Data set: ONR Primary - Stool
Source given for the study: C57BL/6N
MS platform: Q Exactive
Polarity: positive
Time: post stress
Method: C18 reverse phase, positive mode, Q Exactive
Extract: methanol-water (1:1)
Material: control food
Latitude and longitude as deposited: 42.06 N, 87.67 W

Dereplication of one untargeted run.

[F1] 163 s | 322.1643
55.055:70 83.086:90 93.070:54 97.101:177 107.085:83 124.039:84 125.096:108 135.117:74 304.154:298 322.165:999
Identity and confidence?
Composition C17H24NO5+; not identified further. Estimated probability 0.97.
Fragment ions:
  55.055 C4H7+
  83.086 C6H11+
  93.070 C7H9+
  97.101 C7H13+
  107.085 C8H11+
  124.039 C6H6NO2+ (C11H18O3 lost)
  125.096 C8H13O+ (C9H11NO4 lost)
  135.117 C10H15+ (C7H9NO5 lost)
  304.154 C17H22NO4+ (H2O lost)
  322.165 C17H24NO5+ (precursor)

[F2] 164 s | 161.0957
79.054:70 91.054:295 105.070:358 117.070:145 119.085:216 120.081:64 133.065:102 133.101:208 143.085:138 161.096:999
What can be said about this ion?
Level 4: C11H13O+.
Fragment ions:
  79.054 C6H7+ (C5H6O lost)
  91.054 C7H7+ (C4H6O lost)
  105.070 C8H9+ (C3H4O lost)
  117.070 C9H9+ (C2H4O lost)
  119.085 C9H11+ (C2H2O lost)
  133.065 C9H9O+ (C2H4 lost)
  133.101 C10H13+ (CO lost)
  143.085 C11H11+ (H2O lost)
  161.096 C11H13O+ (precursor)

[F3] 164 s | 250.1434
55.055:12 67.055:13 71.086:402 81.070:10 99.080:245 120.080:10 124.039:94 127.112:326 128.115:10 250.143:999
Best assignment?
Composition C14H20NO3+; not identified further. Estimated probability 0.96.
Fragment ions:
  71.086 C5H11+ (C9H9NO3 lost)
  99.080 C6H11O+ (C8H9NO2 lost)
  124.039 C6H6NO2+ (C8H14O lost)
  127.112 C8H15O+ (C6H5NO2 lost)
  250.143 C14H20NO3+ (precursor)

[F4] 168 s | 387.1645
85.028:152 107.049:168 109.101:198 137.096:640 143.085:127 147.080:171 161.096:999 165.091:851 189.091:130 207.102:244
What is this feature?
Composition C18H27O9+; not identified further. Estimated probability 1.00.
Fragment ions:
  85.028 C4H5O2+
  107.049 C7H7O+
  109.101 C8H13+
  137.096 C9H13O+
  143.085 C11H11+
  147.080 C10H11O+
  161.096 C11H13O+
  165.091 C10H13O2+
  189.091 C12H13O2+ (C6H14O7 lost)
  207.102 C12H15O3+ (C6H12O6 lost)

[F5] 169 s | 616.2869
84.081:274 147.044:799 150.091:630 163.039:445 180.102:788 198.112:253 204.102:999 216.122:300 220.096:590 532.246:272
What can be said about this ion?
C31H42N3O10+; most likely C31H41N3O10 as [M+H]+. No structure assigned. Estimated probability 0.92.
Possible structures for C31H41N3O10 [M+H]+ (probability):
  O=C(C=Cc1ccc(O)cc1)NCCCN(CCCCNCC(=O)C(O)C(O)C(O)CO)C(=O)C=Cc1ccc(O)c(O)c1 (in silico), p=0.12
  other, p=0.88
Fragment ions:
  84.081 C5H10N+
  147.044 C9H7O2+
  150.091 C9H12NO+
  163.039 C9H7O3+
  180.102 C10H14NO2+
  198.112 C10H16NO3+
  204.102 C12H14NO2+
  216.122 C10H18NO4+
  220.096 C12H14NO3+
  532.246 C30H34N3O6+ (CH8O4 lost)

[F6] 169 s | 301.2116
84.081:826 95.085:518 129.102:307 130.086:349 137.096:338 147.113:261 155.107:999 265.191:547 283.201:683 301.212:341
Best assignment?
C15H29N2O4+; most likely C15H28N2O4 as [M+H]+. No structure assigned. Likely class: Carboxylic acids and derivatives. Estimated probability 0.95.
Possible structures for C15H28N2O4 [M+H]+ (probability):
  6-amino-2-(4-oxononanoylamino)hexanoic acid, CCCCCC(=O)CCC(=O)NC(CCCCN)C(=O)O, p=0.12
  6-amino-2-(8-oxononanoylamino)hexanoic acid, CC(=O)CCCCCCC(=O)NC(CCCCN)C(=O)O, p=0.10
  other, p=0.78
Fragment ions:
  84.081 C5H10N+
  95.085 C7H11+
  129.102 C6H13N2O+ (C9H16O3 lost)
  130.086 C6H12NO2+ (C9H17NO2 lost)
  137.096 C9H13O+ (C6H16N2O3 lost)
  147.113 C6H15N2O2+ (C9H14O2 lost)
  155.107 C9H15O2+ (C6H14N2O2 lost)
  265.191 C15H25N2O2+ (2 H2O lost)
  283.201 C15H27N2O3+ (H2O lost)
  301.212 C15H29N2O4+ (precursor)

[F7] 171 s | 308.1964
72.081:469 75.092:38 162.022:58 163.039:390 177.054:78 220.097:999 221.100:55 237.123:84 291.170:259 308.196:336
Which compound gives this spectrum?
Composition C16H26N3O3+; not identified further. Estimated probability 1.00.
Fragment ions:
  72.081 C4H10N+
  163.039 C9H7O3+ (C7H19N3 lost)
  177.054 C10H9O3+ (C6H17N3 lost)
  220.097 C12H14NO3+ (C4H12N2 lost)
  237.123 C12H17N2O3+ (C4H9N lost)
  291.170 C16H23N2O3+ (NH3 lost)
  308.196 C16H26N3O3+ (precursor)

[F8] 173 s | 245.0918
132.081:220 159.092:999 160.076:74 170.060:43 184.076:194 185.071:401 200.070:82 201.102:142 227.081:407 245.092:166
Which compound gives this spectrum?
Composition C13H13N2O3+; not identified further. Estimated probability 1.00.
Fragment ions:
  132.081 C9H10N+ (C4H3NO3 lost)
  159.092 C10H11N2+ (C3H2O3 lost)
  160.076 C10H10NO+ (C3H3NO2 lost)
  170.060 C11H8NO+ (C2H5NO2 lost)
  184.076 C12H10NO+ (CH3NO2 lost)
  185.071 C11H9N2O+ (C2H4O2 lost)
  200.070 C12H10NO2+ (CH3NO lost)
  201.102 C12H13N2O+ (CO2 lost)
  227.081 C13H11N2O2+ (H2O lost)
  245.092 C13H13N2O3+ (precursor)

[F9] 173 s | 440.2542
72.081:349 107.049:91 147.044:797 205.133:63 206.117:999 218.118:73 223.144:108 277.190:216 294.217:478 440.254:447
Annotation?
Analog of Dicoumaroyl Spermidine (O=C(C=Cc1ccc(O)cc1)NCCCCNCCCNC(=O)C=Cc1ccc(O)cc1); mass difference +2.0157, +H2. So [M+H]+ of C25H33N3O4. Probably two more hydrogens (a reduced form); the site is not known. The scaffold is a hypothesis.
Fragment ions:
  72.081 C4H10N+
  147.044 C9H7O2+
  205.133 C12H17N2O+
  206.117 C12H16NO2+
  223.144 C12H19N2O2+
  277.190 C16H25N2O2+ (C9H9NO2 lost)
  294.217 C16H28N3O2+ (C9H6O2 lost)
  440.254 C25H34N3O4+ (precursor)

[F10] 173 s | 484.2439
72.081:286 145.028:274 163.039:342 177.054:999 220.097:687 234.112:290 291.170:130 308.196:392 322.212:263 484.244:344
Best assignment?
Level 3: C26H33N3O6 | [M+H]+ | Caffeoyl,feruloyl-spermidine or isomer | COc1cc(C=CC(=O)NCCCCNCCCNC(=O)C=Cc2ccc(O)c(O)c2)ccc1O. Compound class: Phenylpropanoids and polyketides / Cinnamic acids and derivatives.
Fragment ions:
  163.039 C9H7O3+
  177.054 C10H9O3+
  220.097 C12H14NO3+
  291.170 C16H23N2O3+ (C10H11NO3 lost)
  308.196 C16H26N3O3+ (C10H8O3 lost)
  322.212 C17H28N3O3+ (C9H6O3 lost)
  484.244 C26H34N3O6+ (precursor)

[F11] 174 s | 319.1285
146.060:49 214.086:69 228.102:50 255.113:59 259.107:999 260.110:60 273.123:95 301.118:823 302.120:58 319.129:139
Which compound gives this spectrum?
Composition C16H19N2O5+; not identified further. Estimated probability 0.99.
Fragment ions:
  146.060 C9H8NO+ (C7H11NO4 lost)
  214.086 C13H12NO2+ (C3H7NO3 lost)
  228.102 C14H14NO2+ (C2H5NO3 lost)
  255.113 C15H15N2O2+ (CH2O2 + H2O lost)
  259.107 C14H15N2O3+ (C2H4O2 lost)
  273.123 C15H17N2O3+ (CH2O2 lost)
  301.118 C16H17N2O4+ (H2O lost)
  319.129 C16H19N2O5+ (precursor)

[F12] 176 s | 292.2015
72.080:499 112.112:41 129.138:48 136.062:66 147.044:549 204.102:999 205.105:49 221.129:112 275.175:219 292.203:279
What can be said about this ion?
Level 3: related to the [M+H]+ ion of a known compound, NCCCCNCCCNC(=O)C=Cc1ccccc1, with +O (+15.9949 Da). Formula C16H25N3O2, [M+H]+. Probably an extra oxygen (hydroxylated or oxidized form); the site is not known. Treat the relationship as a lead only.
Fragment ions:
  72.080 C4H10N+
  112.112 C7H14N+ (C9H12N2O2 lost)
  147.044 C9H7O2+ (C7H19N3 lost)
  204.102 C12H14NO2+ (C4H12N2 lost)
  221.129 C12H17N2O2+ (C4H9N lost)
  275.175 C16H23N2O2+ (NH3 lost)
  292.203 C16H26N3O2+ (precursor)

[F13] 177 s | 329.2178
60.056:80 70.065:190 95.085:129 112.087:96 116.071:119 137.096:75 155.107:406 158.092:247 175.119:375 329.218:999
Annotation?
Level 3: related to the [M+H]+ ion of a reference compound, CCCC=CC(=O)NC(CCCNC(=N)N)C(=O)O, with +C3H6O (+58.0419 Da). Ion C15H29N4O4+, neutral C15H28N4O4. The link is tentative.
Fragment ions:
  70.065 C4H8N+
  112.087 C5H10N3+
  116.071 C5H10NO2+
  137.096 C9H13O+ (C6H16N4O3 lost)
  155.107 C9H15O2+ (C6H14N4O2 lost)
  158.092 C6H12N3O2+ (C9H17NO2 lost)
  175.119 C6H15N4O2+ (C9H14O2 lost)
  329.218 C15H29N4O4+ (precursor)

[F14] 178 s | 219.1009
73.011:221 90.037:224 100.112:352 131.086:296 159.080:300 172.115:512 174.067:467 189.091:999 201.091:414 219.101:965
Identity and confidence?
Composition C13H15O3+; not identified further. Estimated probability 1.00.
Possible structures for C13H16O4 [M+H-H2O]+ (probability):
  CC(=O)c1ccc2c(c1)C(O)C(C(C)(C)O)O2, p=0.23
  other, p=0.77
Fragment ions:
  131.086 C10H11+ (C3H4O3 lost)
  159.080 C11H11O+ (C2H4O2 lost)
  174.067 C11H10O2+•
  189.091 C12H13O2+ (CH2O lost)
  201.091 C13H13O2+ (H2O lost)
  219.101 C13H15O3+ (precursor)

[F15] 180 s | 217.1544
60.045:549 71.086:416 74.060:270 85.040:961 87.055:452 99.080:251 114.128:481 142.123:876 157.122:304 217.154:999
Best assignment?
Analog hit: prima-1 | O=C1C2CCN(CC2)C1(CO)CO | [M+NH4]+ | delta +14.0157 | +CH2. Likely C10H17NO3, observed as [M+NH4]+. Likely change: one more CH2 (methylated form or homolog). The formula is firmer than the structure.
Fragment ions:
  60.045 C2H6NO+ (C8H15NO2 lost)
  71.086 C5H11+ (C5H10N2O3 lost)
  74.060 C3H8NO+ (C7H13NO2 lost)
  85.040 C3H5N2O+ (C7H16O2 lost)
  87.055 C3H7N2O+ (C7H14O2 lost)
  99.080 C6H11O+ (C4H10N2O2 lost)
  114.128 C7H16N+ (C3H5NO3 lost)
  142.123 C8H16NO+ (C2H5NO2 lost)
  157.122 C9H17O2+ (CH4N2O lost)
  217.154 C10H21N2O3+ (precursor)

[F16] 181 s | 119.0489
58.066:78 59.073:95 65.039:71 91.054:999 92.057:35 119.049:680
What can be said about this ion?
Composition C8H7O+; not identified further. Estimated probability 1.00.
Possible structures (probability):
  Phenylacetic acid, O=C(O)Cc1ccccc1 as [M+H-H2O]+, p=0.18
  Benzofuran, c1ccc2occc2c1 as [M+H]+, p=0.07
  2-[(E)-but-1-en-3-ynyl]furan, C#CC=Cc1ccco1 as [M+H]+, p=0.04
  other, p=0.71
Fragment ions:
  65.039 C5H5+ (C3H2O lost)
  91.054 C7H7+ (CO lost)
  119.049 C8H7O+ (precursor)

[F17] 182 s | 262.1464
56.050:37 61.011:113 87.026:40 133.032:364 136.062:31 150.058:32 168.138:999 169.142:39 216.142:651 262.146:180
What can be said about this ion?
C12H24NO3S+; most likely C12H23NO3S as [M+H]+. No structure assigned. Likely class: Carboxylic acids and derivatives. Estimated probability 0.99.
Possible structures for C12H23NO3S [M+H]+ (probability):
  CCCCCC(=O)CNC(CCSC)C(=O)O (in silico), p=0.21
  other, p=0.79
Fragment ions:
  61.011 C2H5S+
  87.026 C4H7S+ (C8H17NO3 lost)
  133.032 C5H9O2S+ (C7H15NO lost)
  168.138 C10H18NO+ (C2H6O2S lost)
  216.142 C11H22NOS+ (CH2O2 lost)
  262.146 C12H24NO3S+ (precursor)

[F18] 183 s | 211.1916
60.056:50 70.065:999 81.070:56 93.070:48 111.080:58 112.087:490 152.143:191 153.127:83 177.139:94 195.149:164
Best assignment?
Composition C11H23N4+; not identified further. Estimated probability 0.93.
Fragment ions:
  70.065 C4H8N+ (C7H15N3 lost)
  81.070 C6H9+ (C5H14N4 lost)
  93.070 C7H9+ (C4H14N4 lost)
  112.087 C5H10N3+ (C6H13N lost)
  152.143 C10H18N+ (CH5N3 lost)

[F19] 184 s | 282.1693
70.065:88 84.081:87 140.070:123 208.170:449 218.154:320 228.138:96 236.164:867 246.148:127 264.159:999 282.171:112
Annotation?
C15H24NO4+; most likely C15H23NO4 as [M+H]+. No structure assigned. Estimated probability 0.84.
Possible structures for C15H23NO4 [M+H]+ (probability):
  Myxofacycline C, CC(C)CCCCC(=O)c1cc(CCCC(=O)O)no1, p=0.09
  CCC1C(=O)NC(C=O)(C(O)C2C=CCCC2)C1(C)O, p=0.07
  Dainic Acid A, CC(C)=CCC=C(C)C1CNC(C(=O)O)C1CC(=O)O, p=0.06
  CC12OC(=O)C1(CC1CCCCC1)NC(=O)C2CCO (in silico), p=0.04
  CC=CCCCCC(O)C12NC(=O)C(C)C1(C)OC2=O, p=0.04
  other, p=0.70
Fragment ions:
  70.065 C4H8N+
  84.081 C5H10N+ (C10H14O4 lost)
  140.070 C7H10NO2+ (C8H14O2 lost)
  208.170 C13H22NO+ (C2H2O3 lost)
  218.154 C14H20NO+ (CH2O2 + H2O lost)
  228.138 C15H18NO+ (3 H2O lost)
  236.164 C14H22NO2+ (CH2O2 lost)
  246.148 C15H20NO2+ (2 H2O lost)
  264.159 C15H22NO3+ (H2O lost)
  282.171 C15H24NO4+ (precursor)

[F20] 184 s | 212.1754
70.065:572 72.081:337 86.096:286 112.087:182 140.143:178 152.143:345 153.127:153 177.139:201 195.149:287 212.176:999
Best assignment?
Ion formula probably C11H22N3O+. Another ion of the same compound would help confirm this. Estimated probability 0.55.
Fragment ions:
  70.065 C4H8N+ (C7H14N2O lost)
  72.081 C4H10N+ (C7H12N2O lost)
  86.096 C5H12N+ (C6H10N2O lost)
  112.087 C5H10N3+ (C6H12O lost)
  140.143 C9H18N+ (C2H4N2O lost)
  152.143 C10H18N+ (CH4N2O lost)
  153.127 C10H17O+ (CH5N3 lost)
  177.139 C11H17N2+ (H2O + NH3 lost)
  195.149 C11H19N2O+ (NH3 lost)
  212.176 C11H22N3O+ (precursor)

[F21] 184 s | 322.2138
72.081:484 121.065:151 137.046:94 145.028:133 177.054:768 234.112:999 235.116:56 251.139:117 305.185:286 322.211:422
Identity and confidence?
Composition C17H28N3O3+; not identified further. Estimated probability 1.00.
Fragment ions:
  72.081 C4H10N+
  121.065 C8H9O+
  145.028 C9H5O2+ (C8H23N3O lost)
  177.054 C10H9O3+ (C7H19N3 lost)
  234.112 C13H16NO3+ (C4H12N2 lost)
  251.139 C13H19N2O3+ (C4H9N lost)
  305.185 C17H25N2O3+ (NH3 lost)
  322.211 C17H28N3O3+ (precursor)

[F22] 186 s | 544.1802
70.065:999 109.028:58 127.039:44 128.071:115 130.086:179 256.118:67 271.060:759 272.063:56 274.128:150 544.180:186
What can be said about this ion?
Composition C27H30NO11+; not identified further. Estimated probability 0.97.
Fragment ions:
  70.065 C4H8N+
  109.028 C6H5O2+
  127.039 C6H7O3+
  128.071 C6H10NO2+
  130.086 C6H12NO2+
  256.118 C12H18NO5+
  271.060 C15H11O5+
  274.128 C12H20NO6+
  544.180 C27H30NO11+ (precursor)

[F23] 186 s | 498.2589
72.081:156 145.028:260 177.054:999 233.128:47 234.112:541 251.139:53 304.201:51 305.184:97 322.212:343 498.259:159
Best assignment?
C27H35N3O6, seen as [M+H]+. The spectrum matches Di-feruloyl-spermidine, COc1cc(C=CC(=O)NCCCCNCCCNC(=O)C=Cc2ccc(O)c(OC)c2)ccc1O (MSI level 2). (Phenols).
Fragment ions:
  145.028 C9H5O2+
  177.054 C10H9O3+ feruloyl acylium
  234.112 C13H16NO3+ (piece *CCCNC(=O)C=Cc1ccc(O)c(OC)c1)
  305.184 C17H25N2O3+ (C10H11NO3 lost)
  322.212 C17H28N3O3+ (C10H8O3 lost)
  498.259 C27H36N3O6+ (precursor)

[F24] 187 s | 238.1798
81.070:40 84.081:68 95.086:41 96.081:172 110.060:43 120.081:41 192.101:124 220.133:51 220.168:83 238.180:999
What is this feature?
Composition C14H24NO2+; not identified further. Estimated probability 0.98.
Fragment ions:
  81.070 C6H9+ (C8H15NO2 lost)
  84.081 C5H10N+ (C9H14O2 lost)
  95.086 C7H11+ (C7H13NO2 lost)
  96.081 C6H10N+ (C8H14O2 lost)
  110.060 C6H8NO+ (C8H16O lost)
  120.081 C8H10N+ (C6H14O2 lost)
  238.180 C14H24NO2+ (precursor)

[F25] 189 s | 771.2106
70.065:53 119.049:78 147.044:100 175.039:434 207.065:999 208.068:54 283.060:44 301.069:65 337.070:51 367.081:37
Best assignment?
Composition C37H39O18+; not identified further. Likely class: Flavonoids. Estimated probability 0.99.
Fragment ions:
  119.049 C8H7O+
  147.044 C9H7O2+
  175.039 C10H7O3+
  207.065 C11H11O4+
  283.060 C16H11O5+
  301.069 C16H13O6+
  337.070 C19H13O6+

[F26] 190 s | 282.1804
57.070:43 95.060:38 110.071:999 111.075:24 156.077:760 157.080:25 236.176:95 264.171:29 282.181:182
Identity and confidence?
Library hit: CCCCCCCC(=O)NC(Cc1c[nH]cn1)C(=O)O; C14H23N3O3; [M+H]+. Alternative with the same formula: His-C8:0 (CCCCCCCC(=O)NC(Cc1ncc[nH]1)C(=O)O).
Fragment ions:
  95.060 C5H7N2+ (C9H17NO3 lost)
  110.071 C5H8N3+ (C9H16O3 lost)
  156.077 C6H10N3O2+ (C8H14O lost)
  236.176 C13H22N3O+ (CH2O2 lost)
  264.171 C14H22N3O2+ (H2O lost)
  282.181 C14H24N3O3+ (precursor)

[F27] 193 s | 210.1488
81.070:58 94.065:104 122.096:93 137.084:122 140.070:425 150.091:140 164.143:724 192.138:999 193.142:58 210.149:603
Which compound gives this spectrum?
C12H20NO2+; most likely C12H19NO2 as [M+H]+. No structure assigned. Estimated probability 0.82.
Fragment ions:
  81.070 C6H9+ (C6H11NO2 lost)
  94.065 C6H8N+ (C6H12O2 lost)
  122.096 C8H12N+ (C4H8O2 lost)
  137.084 C8H11NO+•
  140.070 C7H10NO2+ (C5H10 lost)
  150.091 C9H12NO+ (C3H8O lost)
  164.143 C11H18N+ (CH2O2 lost)
  192.138 C12H18NO+ (H2O lost)
  210.149 C12H20NO2+ (precursor)

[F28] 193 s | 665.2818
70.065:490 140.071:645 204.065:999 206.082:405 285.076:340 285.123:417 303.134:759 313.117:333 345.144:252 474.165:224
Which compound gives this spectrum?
C34H41N4O10+; most likely C34H40N4O10 as [M+H]+. No structure assigned. Likely class: Tetrapyrroles and derivatives. Estimated probability 0.93.
Fragment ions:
  70.065 C4H8N+
  140.071 C7H10NO2+
  204.065 C11H10NO3+
  285.076 C16H13O5+
  285.123 C16H17N2O3+
  303.134 C16H19N2O4+
  313.117 C17H17N2O4+
  345.144 C18H21N2O5+
  474.165 C26H24N3O6+ (C8H17NO4 lost)

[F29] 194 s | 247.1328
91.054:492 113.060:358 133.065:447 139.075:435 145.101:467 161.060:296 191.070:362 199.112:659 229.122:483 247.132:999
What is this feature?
Formula only (level 4): ion C15H19O3+; adduct uncertain.
Fragment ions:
  91.054 C7H7+ (C8H12O3 lost)
  113.060 C6H9O2+ (C9H10O lost)
  133.065 C9H9O+ (C6H10O2 lost)
  139.075 C8H11O2+ (C7H8O lost)
  145.101 C11H13+ (C4H6O3 lost)
  161.060 C10H9O2+ (C5H10O lost)
  191.070 C11H11O3+ (C4H8 lost)
  199.112 C14H15O+ (CH4O2 lost)
  229.122 C15H17O2+ (H2O lost)
  247.132 C15H19O3+ (precursor)

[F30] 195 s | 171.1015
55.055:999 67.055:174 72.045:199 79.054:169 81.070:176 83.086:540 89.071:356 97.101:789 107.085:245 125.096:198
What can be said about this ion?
Composition C9H15O3+; not identified further. Likely class: Lactones. Estimated probability 1.00.
Fragment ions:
  55.055 C4H7+ (C5H8O3 lost)
  67.055 C5H7+ (C4H8O3 lost)
  79.054 C6H7+ (C3H8O3 lost)
  81.070 C6H9+ (C3H6O3 lost)
  83.086 C6H11+ (C3H4O3 lost)
  97.101 C7H13+ (C2H2O3 lost)
  107.085 C8H11+ (CH2O2 + H2O lost)
  125.096 C8H13O+ (CH2O2 lost)

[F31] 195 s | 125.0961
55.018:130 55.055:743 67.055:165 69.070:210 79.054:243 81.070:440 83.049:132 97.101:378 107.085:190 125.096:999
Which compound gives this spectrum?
Composition C8H13O+; not identified further. Estimated probability 1.00.
Fragment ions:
  55.018 C3H3O+ (C5H10 lost)
  55.055 C4H7+ (C4H6O lost)
  67.055 C5H7+ (C3H6O lost)
  69.070 C5H9+ (C3H4O lost)
  79.054 C6H7+ (C2H6O lost)
  81.070 C6H9+ (C2H4O lost)
  83.049 C5H7O+ (C3H6 lost)
  97.101 C7H13+ (CO lost)
  107.085 C8H11+ (H2O lost)
  125.096 C8H13O+ (precursor)

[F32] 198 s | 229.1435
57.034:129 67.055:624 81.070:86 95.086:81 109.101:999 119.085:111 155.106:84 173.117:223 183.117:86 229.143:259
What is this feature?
C12H21O4+; most likely C12H20O4 as [M+H]+. No structure assigned. Estimated probability 0.95.
Fragment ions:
  57.034 C3H5O+ (C9H16O3 lost)
  67.055 C5H7+ (C7H14O4 lost)
  81.070 C6H9+ (C6H12O4 lost)
  95.086 C7H11+ (C5H10O4 lost)
  109.101 C8H13+ (C4H8O4 lost)
  119.085 C9H11+ (C3H10O4 lost)
  155.106 C9H15O2+ (C3H6O2 lost)
  173.117 C9H17O3+ (C3H4O lost)
  229.143 C12H21O4+ (precursor)

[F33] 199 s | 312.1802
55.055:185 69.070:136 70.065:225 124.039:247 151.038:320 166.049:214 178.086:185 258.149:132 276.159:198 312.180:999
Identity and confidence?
Composition C16H26NO5+; not identified further. Estimated probability 0.95.
Fragment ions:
  55.055 C4H7+
  69.070 C5H9+
  70.065 C4H8N+
  124.039 C6H6NO2+ (C10H20O3 lost)
  151.038 C8H7O3+ (C8H19NO2 lost)
  166.049 C8H8NO3+ (C8H18O2 lost)
  178.086 C10H12NO2+ (C6H14O3 lost)
  258.149 C16H20NO2+ (3 H2O lost)
  276.159 C16H22NO3+ (2 H2O lost)
  312.180 C16H26NO5+ (precursor)

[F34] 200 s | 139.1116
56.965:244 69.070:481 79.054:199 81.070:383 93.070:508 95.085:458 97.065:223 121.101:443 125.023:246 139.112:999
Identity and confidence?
Composition C9H15O+; not identified further. Estimated probability 1.00.
Fragment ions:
  69.070 C5H9+ (C4H6O lost)
  79.054 C6H7+ (C3H8O lost)
  81.070 C6H9+ (C3H6O lost)
  93.070 C7H9+ (C2H6O lost)
  95.085 C7H11+ (C2H4O lost)
  97.065 C6H9O+ (C3H6 lost)
  121.101 C9H13+ (H2O lost)
  139.112 C9H15O+ (precursor)

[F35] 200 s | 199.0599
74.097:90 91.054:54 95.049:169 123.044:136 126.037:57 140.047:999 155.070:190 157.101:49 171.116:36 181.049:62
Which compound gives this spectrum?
Putatively Syringic acid (C9H10O5, [M+H]+): COc1cc(C(=O)O)cc(OC)c1O. Class: Benzenoids / Benzene and substituted derivatives.
Fragment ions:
  95.049 C6H7O+ (C3H4O4 lost)
  123.044 C7H7O2+ (C2H4O3 lost)
  140.047 C7H8O3+•
  155.070 C8H11O3+ (CO2 lost)
  181.049 C9H9O4+ (H2O lost)

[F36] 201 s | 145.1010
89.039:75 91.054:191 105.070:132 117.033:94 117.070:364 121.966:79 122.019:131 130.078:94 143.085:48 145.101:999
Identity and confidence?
Composition C11H13+; not identified further. Estimated probability 1.00.
Possible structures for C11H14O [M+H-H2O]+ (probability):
  4-methyl-1,2,3,4-tetrahydronaphthalen-1-ol, CC1CCC(O)c2ccccc21, p=0.04
  1-methyl-3,4-dihydro-2H-naphthalen-1-ol, CC1(O)CCCc2ccccc21, p=0.04
  2,2-dimethyl-1,3-dihydroinden-1-ol, CC1(C)Cc2ccccc2C1O, p=0.03
  other, p=0.89
Fragment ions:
  89.039 C7H5+ (C4H8 lost)
  91.054 C7H7+ (C4H6 lost)
  105.070 C8H9+ (C3H4 lost)
  117.070 C9H9+ (C2H4 lost)
  130.078 C10H10+•
  145.101 C11H13+ (precursor)

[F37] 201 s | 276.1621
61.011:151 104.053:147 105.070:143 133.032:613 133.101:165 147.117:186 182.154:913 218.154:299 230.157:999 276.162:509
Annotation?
Precursor ion composition C13H26NO3S+; no structure assigned.
Fragment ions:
  61.011 C2H5S+
  104.053 C4H10NS+ (C9H16O3 lost)
  105.070 C8H9+ (C5H17NO3S lost)
  133.032 C5H9O2S+ (C8H17NO lost)
  133.101 C10H13+ (C3H13NO3S lost)
  147.117 C11H15+ (C2H11NO3S lost)
  182.154 C11H20NO+ (C2H6O2S lost)
  230.157 C12H24NOS+ (CH2O2 lost)
  276.162 C13H26NO3S+ (precursor)

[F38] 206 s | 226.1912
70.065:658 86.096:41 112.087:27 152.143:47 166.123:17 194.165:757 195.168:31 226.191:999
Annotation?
C12H24N3O+; most likely C12H23N3O as [M+H]+. No structure assigned. Estimated probability 0.94.
Fragment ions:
  70.065 C4H8N+ (C8H16N2O lost)
  86.096 C5H12N+ (C7H12N2O lost)
  152.143 C10H18N+ (C2H6N2O lost)
  194.165 C11H20N3+ (CH4O lost)
  226.191 C12H24N3O+ (precursor)
